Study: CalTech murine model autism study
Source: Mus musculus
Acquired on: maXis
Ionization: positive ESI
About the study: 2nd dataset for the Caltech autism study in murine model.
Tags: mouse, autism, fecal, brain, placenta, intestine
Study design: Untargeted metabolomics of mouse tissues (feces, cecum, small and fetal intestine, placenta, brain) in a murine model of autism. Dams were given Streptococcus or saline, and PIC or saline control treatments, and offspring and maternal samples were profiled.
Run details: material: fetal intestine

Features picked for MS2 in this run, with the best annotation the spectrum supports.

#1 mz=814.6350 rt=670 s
814.6328 134 C46H89NO8P+ precursor
812.6489 42
812.5881 35
812.5375 52
811.6005 51
810.6053 30
631.5641 32
627.5334 33
184.0735 999 C5H15NO4P+
125.0019 33
ID: Fragments are those of a phosphatidylcholine. Mass fits PC 38:2, C46H88NO8P, as [M+H]+.

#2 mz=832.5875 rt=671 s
832.5900 239 C48H83NO8P+ precursor
651.5331 71
649.5211 36
185.0744 51
184.0734 999 C5H15NO4P+
124.9983 38
ID: PC 40:7, C48H82NO8P, [M+H]+; phosphatidylcholine by its class-specific fragments. Only the total of carbons and double bonds is known.

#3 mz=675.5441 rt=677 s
675.5396 334 C37H76N2O6P+ precursor
672.5330 31
185.1163 39
185.0794 83
184.0736 999 C5H15NO4P+
101.0970 32
ID: sphingomyelin; SM 32:1;O2; C37H75N2O6P; [M+H]+.

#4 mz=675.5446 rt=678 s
675.5439 372 C37H76N2O6P+ precursor
185.0767 41
184.0737 999 C5H15NO4P+
ID: Lipid: SM 32:1;O2 (C37H75N2O6P, [M+H]+).

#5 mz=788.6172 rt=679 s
788.6151 552 C44H87NO8P+ precursor
786.6046 40
606.5498 47
605.5507 149 C39H73O4+ (loss of C5H14NO4P)
185.0764 60
184.0735 999 C5H15NO4P+
124.9997 45 C2H6O4P+
ID: PC 36:1, C44H86NO8P, [M+H]+; phosphatidylcholine by its class-specific fragments.

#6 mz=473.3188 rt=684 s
473.3178 803 C29H46O3P+ precursor
471.3281 83
418.2603 113
417.2568 631 C25H38O3P+ (loss of C4H8)
417.2126 51
417.1790 54
413.2628 82
363.2037 89
362.1966 121
361.1937 999 C21H30O3P+ (loss of C8H16)
306.1371 74
305.1295 428 C17H22O3P+ (loss of C12H24)
250.0683 89
249.0686 534
ID: Likely formula C29H45O3P ([M+H]+, ion C29H46O3P+). Likely class: Benzene and substituted derivatives. Confidence 0.91.
Chance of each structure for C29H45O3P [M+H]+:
  CC(C)(C)c1ccc(OP(C)(=O)Oc2ccc(C(C)(C)C)cc2C(C)(C)C)c(C(C)(C)C)c1 (0.25)
  bis(2,4-ditert-butylphenyl) methyl phosphite, COP(Oc1ccc(C(C)(C)C)cc1C(C)(C)C)Oc1ccc(C(C)(C)C)cc1C(C)(C)C (0.14)
  Cc1cc(C(C)(C)C)c(OP(O)Oc2ccc(C(C)(C)C)cc2C(C)(C)C)c(C(C)(C)C)c1 (0.11)
  not listed (0.50)

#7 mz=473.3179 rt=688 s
473.3165 659 C29H46O3P+ precursor
471.3241 239
418.2565 53
417.2523 456
368.1141 53
363.2040 52
362.1989 236
362.1532 37
361.1934 999 C21H30O3P+ (loss of C8H16)
360.3937 35
305.1305 508 C17H22O3P+ (loss of C12H24)
250.0754 80
249.0671 382 C13H14O3P+
162.9047 40
ID: Likely formula C29H45O3P ([M+H]+, ion C29H46O3P+). Confidence 0.91.
Chance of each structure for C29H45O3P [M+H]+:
  CC(C)(C)c1ccc(OP(C)(=O)Oc2ccc(C(C)(C)C)cc2C(C)(C)C)c(C(C)(C)C)c1 (0.25)
  bis(2,4-ditert-butylphenyl) methyl phosphite, COP(Oc1ccc(C(C)(C)C)cc1C(C)(C)C)Oc1ccc(C(C)(C)C)cc1C(C)(C)C (0.14)
  Cc1cc(C(C)(C)C)c(OP(O)Oc2ccc(C(C)(C)C)cc2C(C)(C)C)c(C(C)(C)C)c1 (0.11)
  not listed (0.50)

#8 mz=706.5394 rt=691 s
706.5367 272 C38H77NO8P+ precursor
704.5699 47
703.5778 38
185.0768 69
184.0737 999 C5H15NO4P+
87.0432 32
ID: Lipid: PC 30:0 (C38H76NO8P, [M+H]+).

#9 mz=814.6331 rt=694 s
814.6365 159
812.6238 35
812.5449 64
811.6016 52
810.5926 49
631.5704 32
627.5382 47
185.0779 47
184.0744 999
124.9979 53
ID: Level 3: PC 38:2 | C46H88NO8P | [M+H]+.

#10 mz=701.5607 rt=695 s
701.5594 209 C39H78N2O6P+ precursor
699.9663 37
699.4597 112
698.9502 341
698.4536 383
185.0784 44
184.0735 999 C5H15NO4P+
124.9997 79 C2H6O4P+
ID: [M+H]+ of SM 34:2;O2, C39H77N2O6P (rule-based lipid annotation).

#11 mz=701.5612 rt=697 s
701.5646 282 C39H78N2O6P+ precursor
699.9610 94
699.4564 158
698.9557 546
698.4516 578
675.9448 34
184.0742 999
124.9983 65 C4HN2O3+
ID: Level 3: SM 34:2;O2 | C39H77N2O6P | [M+H]+.

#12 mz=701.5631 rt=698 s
701.5591 195 C39H78N2O6P+ precursor
699.9567 54
699.4540 195
698.9541 562
698.4528 673
675.4548 35
185.0778 41
184.0739 999 C5H15NO4P+
125.0003 31
ID: Level 3: SM 34:2;O2 | C39H77N2O6P | [M+H]+. Sum composition; the individual chains are not resolved.

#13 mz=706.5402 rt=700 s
706.5403 301 C38H77NO8P+ precursor
703.5657 41
185.0766 106
184.0734 999 C5H15NO4P+
ID: Fragments are those of a phosphatidylcholine. Mass fits PC 30:0, C38H76NO8P, as [M+H]+.

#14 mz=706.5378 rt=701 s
706.5371 406 C38H77NO8P+ precursor
703.5688 53
185.0778 70
184.0737 999 C5H15NO4P+
ID: phosphatidylcholine; PC 30:0; C38H76NO8P; [M+H]+.

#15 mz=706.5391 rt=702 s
706.5369 303 C38H77NO8P+ precursor
703.5706 31
185.0773 50
184.0739 999 C5H15NO4P+
124.9997 47 C2H6O4P+
ID: phosphatidylcholine; PC 30:0; C38H76NO8P; [M+H]+.

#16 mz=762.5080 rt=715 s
762.5076 518 C43H73NO8P+ precursor
760.5781 205
759.5839 87
623.4919 73
622.4956 331
621.4899 782 C41H65O4+ (loss of C2H8NO4P)
341.3128 42
311.2612 46
185.0759 66
184.0741 999 C5H15NO4P+
159.1175 43 C12H15+
129.0712 64
121.1029 46
117.0714 42
ID: Composition C43H73NO8P+; not identified further. Confidence 0.98.

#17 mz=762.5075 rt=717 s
762.5110 453 C43H73NO8P+ precursor
760.5917 388
760.5046 99
759.5763 166
758.5758 52
627.5297 81
622.4949 176
621.4904 429 C41H65O4+ (loss of C2H8NO4P)
577.5217 75
575.5027 64 C37H67O4+ (loss of C6H6NO4P)
354.2784 55 C24H36NO+
341.3024 49
185.0809 55 C9H13O4+
184.0734 999 C5H15NO4P+
ID: Composition C43H73NO8P+; not identified further. Likely class: Glycerophospholipids. Confidence 0.98.

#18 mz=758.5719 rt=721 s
758.5737 382 C42H81NO8P+ precursor
756.9938 220
756.4996 135
755.5412 145
754.5258 87
184.0737 999 C5H15NO4P+
167.1768 34
146.9797 61
125.0021 45
ID: [M+H]+ of PC 34:2, C42H80NO8P. Confidence 0.92.

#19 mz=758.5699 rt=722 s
758.5685 512 C42H81NO8P+ precursor
756.9958 215
756.4958 300
755.5378 114
754.5348 84
185.0757 37
184.0738 999 C5H15NO4P+
146.9818 32
125.0018 31
ID: [M+H]+ of PC 34:2, C42H80NO8P. Confidence 0.93.

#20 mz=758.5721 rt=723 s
758.5707 496 C42H81NO8P+ precursor
756.9961 375
756.4979 511
755.5386 77
755.0224 49
754.5226 57
734.0003 32
185.0750 62
184.0741 999 C5H15NO4P+
146.9829 61
ID: [M+H]+ of PC 34:2, C42H80NO8P. Confidence 0.93.

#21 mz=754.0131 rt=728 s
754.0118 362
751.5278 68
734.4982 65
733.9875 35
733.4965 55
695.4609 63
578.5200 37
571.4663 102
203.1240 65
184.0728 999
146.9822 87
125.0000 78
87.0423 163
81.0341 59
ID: No confident match or formula.

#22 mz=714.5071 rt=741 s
578.5292 173
577.5819 66
577.5203 635 C37H69O4+ (loss of C2H4NO4P)
575.4973 79
574.4940 369
574.4390 66
573.4907 999
337.2750 63 C21H37O3+
308.2945 84 C20H38NO+
265.2482 58
203.1261 54
184.0711 165
179.1920 61
87.0427 64
ID: Composition C39H73NO8P+; not identified further. Likely class: Glycerophospholipids. Confidence 1.00.

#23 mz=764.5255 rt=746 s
764.5243 282 C43H75NO8P+ precursor
762.5997 140
761.5851 312
760.5792 153
627.5352 94 C41H71O4+ (loss of C2H4NO4P)
625.5115 63
624.5103 131 C37H71NO4P+ (loss of C6H4O4)
623.5037 421 C41H67O4+ (loss of C2H8NO4P)
600.5523 113
582.5452 101
577.5148 95
282.2839 65
185.0744 141
184.0732 999 C5H15NO4P+
ID: Composition C43H75NO8P+; not identified further. Likely class: Glycerophospholipids. Confidence 0.99.

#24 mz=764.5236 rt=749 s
764.5217 345 C43H75NO8P+ precursor
762.5998 168
761.5930 274
760.5801 167
627.5428 42
624.5068 135
623.5049 316 C41H67O4+ (loss of C2H8NO4P)
600.5572 52
577.5151 51
340.2869 41
339.2919 77
328.2663 37
185.0752 66
184.0736 999 C5H15NO4P+
ID: Composition C43H75NO8P+; not identified further. Likely class: Glycerophospholipids. Confidence 0.99.

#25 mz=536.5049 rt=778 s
534.5596 37
520.4947 53
519.4927 177
518.4931 713 C34H64NO2+ (loss of H2O)
501.4891 60
500.4812 87 C34H62NO+ (loss of 2 H2O)
299.3026 75
282.2827 179
280.2626 169 C18H34NO+
264.2777 55
263.2592 146
262.2534 999 C18H32N+
250.2506 106
151.1123 35
ID: Likely formula C34H65NO3 ([M+H]+, ion C34H66NO3+). Confidence 0.96.

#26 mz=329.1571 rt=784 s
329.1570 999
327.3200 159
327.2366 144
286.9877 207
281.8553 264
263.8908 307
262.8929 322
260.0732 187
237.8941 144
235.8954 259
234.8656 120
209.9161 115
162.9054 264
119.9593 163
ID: Not annotated.

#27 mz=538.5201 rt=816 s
522.5134 60
521.5145 231
520.5089 719 C34H66NO2+ (loss of H2O)
502.4974 44 C34H64NO+ (loss of 2 H2O)
283.2844 38
282.2794 145 C18H36NO+
265.2711 154
264.2687 999 C18H34N+
252.2724 102
ID: ceramide; Cer 18:1;O2/16:0; C34H67NO3; [M+H]+.

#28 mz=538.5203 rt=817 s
522.5118 68
521.5123 281
520.5100 999 C34H66NO2+ (loss of H2O)
502.4991 90 C34H64NO+ (loss of 2 H2O)
283.2852 31
282.2811 153
265.2732 149
264.2694 844 C18H34N+
252.2691 80 C17H34N+
ID: [M+H]+ of Cer 18:1;O2/16:0, C34H67NO3 (rule-based lipid annotation).

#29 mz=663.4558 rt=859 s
663.4548 999 C42H64O4P+ precursor
608.3921 280
607.3934 467 C38H56O4P+ (loss of C4H8)
553.3421 90
552.3332 317
551.3293 698 C34H48O4P+ (loss of C8H16)
496.2757 261 C30H41O4P+•
495.2664 778 C30H40O4P+ (loss of C12H24)
440.2055 112
439.2060 617
383.1407 419 C22H24O4P+
328.0785 94
327.0769 293 C18H16O4P+
251.0489 125
ID: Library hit: Tris(2,4-di-tert-butylphenyl)phosphate; C42H63O4P; [M+H]+; CC(C)(C)c1ccc(OP(=O)(Oc2ccc(C(C)(C)C)cc2C(C)(C)C)Oc2ccc(C(C)(C)C)cc2C(C)(C)C)c(C(C)(C)C)c1.

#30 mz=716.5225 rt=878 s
716.5262 421 C39H75NO8P+ precursor
576.5070 650
575.5057 999 C37H67O4+ (loss of C2H8NO4P)
575.4334 59
572.7185 69
510.8487 62
378.8954 114
342.8857 69
339.2892 100 C21H39O3+
226.9530 175
184.0726 274 C5H15NO4P+
164.0071 100
158.9655 162
83.0854 93 C6H11+
ID: Composition C39H75NO8P+; not identified further. Likely class: Glycerophospholipids. Confidence 1.00.
